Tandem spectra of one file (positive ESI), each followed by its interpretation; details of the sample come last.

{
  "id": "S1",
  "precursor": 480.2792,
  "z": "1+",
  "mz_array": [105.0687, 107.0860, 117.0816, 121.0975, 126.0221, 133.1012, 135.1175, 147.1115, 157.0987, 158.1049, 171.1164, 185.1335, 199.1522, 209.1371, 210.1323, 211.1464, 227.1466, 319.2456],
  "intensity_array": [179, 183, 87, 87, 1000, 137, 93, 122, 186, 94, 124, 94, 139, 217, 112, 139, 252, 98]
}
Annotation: Composition C26H42NO5S+; not identified further. Confidence 0.94. Retention time: 27.0 min.
Assigned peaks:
  319.2456 = C21H35S+
  227.1466 = C13H23OS+
  210.1323 = C12H20NS+
  209.1371 = C13H21S+
  199.1522 = C12H23S+
  185.1335 = C14H17+
  135.1175 = C10H15+
  133.1012 = C10H13+
  126.0221 = C2H8NO3S+
  107.0860 = C8H11+

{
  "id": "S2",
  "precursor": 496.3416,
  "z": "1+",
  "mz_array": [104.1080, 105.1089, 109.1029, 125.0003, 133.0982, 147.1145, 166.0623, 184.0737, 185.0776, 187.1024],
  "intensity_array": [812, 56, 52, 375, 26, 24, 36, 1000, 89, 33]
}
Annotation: Composition C24H51NO7P+; not identified further. Class: Glycerophospholipids. Confidence 0.99. Retention time: 37.7 min.
Assigned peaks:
  184.0737 = C5H15NO4P+
  125.0003 = C2H6O4P+
  104.1080 = C5H14NO+

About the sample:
Mass spectrometer: 6530 QTOF
Run type: blank
Dataset: sildenafil 5 species in vitro 4 hours data.
Repository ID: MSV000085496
